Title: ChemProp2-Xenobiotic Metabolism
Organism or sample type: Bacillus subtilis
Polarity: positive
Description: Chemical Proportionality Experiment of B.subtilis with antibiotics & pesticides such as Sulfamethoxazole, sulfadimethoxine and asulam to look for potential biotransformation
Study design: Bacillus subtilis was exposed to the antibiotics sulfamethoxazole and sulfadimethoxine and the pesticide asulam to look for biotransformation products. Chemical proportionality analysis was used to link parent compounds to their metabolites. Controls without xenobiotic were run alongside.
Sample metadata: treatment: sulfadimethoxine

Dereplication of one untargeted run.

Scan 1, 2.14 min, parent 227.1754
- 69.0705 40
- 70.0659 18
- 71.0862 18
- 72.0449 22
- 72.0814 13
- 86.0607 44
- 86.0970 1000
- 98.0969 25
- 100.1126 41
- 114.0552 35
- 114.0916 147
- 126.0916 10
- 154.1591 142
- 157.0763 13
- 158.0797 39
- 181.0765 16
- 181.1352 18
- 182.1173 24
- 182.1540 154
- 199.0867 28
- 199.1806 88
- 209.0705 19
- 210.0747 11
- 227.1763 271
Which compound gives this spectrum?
The ion is C12H23N2O2+. Likely class: Carboxylic acids and derivatives.
Peak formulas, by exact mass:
- m/z 86.0607 C4H8NO+ (loss of C8H15NO)
- m/z 86.0970 C5H12N+ (loss of C7H11NO2)
- m/z 100.1126 C6H14N+ (loss of C6H9NO2)
- m/z 114.0916 C6H12NO+ (loss of C6H11NO)
- m/z 154.1591 C10H20N+ (loss of C2H3NO2)
- m/z 182.1540 C11H20NO+ (loss of CH3NO)
- m/z 199.1806 C11H23N2O+ (loss of CO)
- m/z 227.1763 precursor

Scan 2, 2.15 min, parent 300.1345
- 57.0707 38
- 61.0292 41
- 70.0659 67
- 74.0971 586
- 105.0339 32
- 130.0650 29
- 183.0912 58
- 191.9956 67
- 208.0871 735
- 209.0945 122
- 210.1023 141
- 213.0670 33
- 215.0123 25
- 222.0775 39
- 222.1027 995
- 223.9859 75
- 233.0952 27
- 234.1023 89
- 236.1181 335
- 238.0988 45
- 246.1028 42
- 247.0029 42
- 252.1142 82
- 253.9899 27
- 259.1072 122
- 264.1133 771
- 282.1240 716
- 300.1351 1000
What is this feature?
Likely formula C16H17N3O3 ([M+H]+, ion C16H18N3O3+).
Peak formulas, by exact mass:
- m/z 61.0292 C2H5O2+
- m/z 70.0659 C4H8N+
- m/z 74.0971 C4H12N+
- m/z 183.0912 C12H11N2+ (loss of C4H7NO3)
- m/z 208.0871 C13H10N3+ (loss of C3H8O3)
- m/z 209.0945 C13H11N3+•
- m/z 210.1023 C13H12N3+ (loss of C3H6O3)
- m/z 222.1027 C14H12N3+ (loss of C2H6O3)
- m/z 234.1023 C15H12N3+ (loss of CH6O3)
- m/z 236.1181 C15H14N3+ (loss of CH2O2 + H2O)
- m/z 246.1028 C16H12N3+ (loss of 3 H2O)
- m/z 252.1142 C15H14N3O+ (loss of CH4O2)
- m/z 259.1072 C14H15N2O3+ (loss of C2H3N)
- m/z 264.1133 C16H14N3O+ (loss of 2 H2O)
- m/z 282.1240 C16H16N3O2+ (loss of H2O)
- m/z 300.1351 precursor

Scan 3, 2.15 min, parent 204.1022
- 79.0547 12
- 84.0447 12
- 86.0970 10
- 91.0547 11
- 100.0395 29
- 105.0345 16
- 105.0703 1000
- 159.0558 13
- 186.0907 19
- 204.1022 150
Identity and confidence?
The ion is C12H14NO2+.
Peak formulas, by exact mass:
- m/z 105.0703 C8H9+ (loss of C4H5NO2)
- m/z 204.1022 precursor

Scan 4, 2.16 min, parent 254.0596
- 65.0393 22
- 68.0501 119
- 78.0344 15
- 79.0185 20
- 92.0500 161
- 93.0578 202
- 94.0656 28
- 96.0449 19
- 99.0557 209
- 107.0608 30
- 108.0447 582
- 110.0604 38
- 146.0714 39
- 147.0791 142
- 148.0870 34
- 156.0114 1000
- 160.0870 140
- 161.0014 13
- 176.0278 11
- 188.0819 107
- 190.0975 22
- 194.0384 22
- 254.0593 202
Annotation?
Likely formula C10H11N3O3S ([M+H]+, ion C10H12N3O3S+). Likely class: Benzene and substituted derivatives.
Peak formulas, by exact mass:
- m/z 68.0501 C4H6N+ (loss of C6H6N2O3S)
- m/z 92.0500 C6H6N+ (loss of C4H6N2O3S)
- m/z 93.0578 C6H7N+•
- m/z 99.0557 C4H7N2O+ (loss of C6H5NO2S)
- m/z 108.0447 C6H6NO+ (loss of C4H6N2O2S)
- m/z 147.0791 C8H9N3+•
- m/z 156.0114 C6H6NO2S+ (loss of C4H6N2O)
- m/z 160.0870 C9H10N3+ (loss of CH2O3S)
- m/z 188.0819 C10H10N3O+ (loss of H2O2S)
- m/z 254.0593 precursor

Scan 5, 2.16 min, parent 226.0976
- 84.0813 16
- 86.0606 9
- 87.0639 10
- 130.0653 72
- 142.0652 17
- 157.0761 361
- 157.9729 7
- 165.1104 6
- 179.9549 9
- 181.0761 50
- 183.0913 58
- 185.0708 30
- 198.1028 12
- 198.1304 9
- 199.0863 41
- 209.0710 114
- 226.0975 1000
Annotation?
Likely formula C13H11N3O ([M+H]+, ion C13H12N3O+).
Peak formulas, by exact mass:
- m/z 130.0653 C9H8N+ (loss of C4H4N2O)
- m/z 142.0652 C10H8N+ (loss of C3H4N2O)
- m/z 157.0761 C10H9N2+ (loss of C3H3NO)
- m/z 181.0761 C12H9N2+ (loss of CH3NO)
- m/z 183.0913 C12H11N2+ (loss of HNCO)
- m/z 185.0708 C11H9N2O+ (loss of C2H3N)
- m/z 199.0863 C12H11N2O+ (loss of HCN)
- m/z 209.0710 C13H9N2O+ (loss of NH3)
- m/z 226.0975 precursor
Structure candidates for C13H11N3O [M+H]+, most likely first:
- 5-[(Z)-indol-3-ylidenemethyl]-2-methyl-1H-imidazol-4-ol, Cc1nc(O)c(C=C2C=Nc3ccccc32)[nH]1: 0.48
- 5-(indol-2-ylidenemethyl)-2-methyl-1H-imidazol-4-ol, Cc1nc(O)c(C=C2C=c3ccccc3=N2)[nH]1: 0.17
- other: 0.35
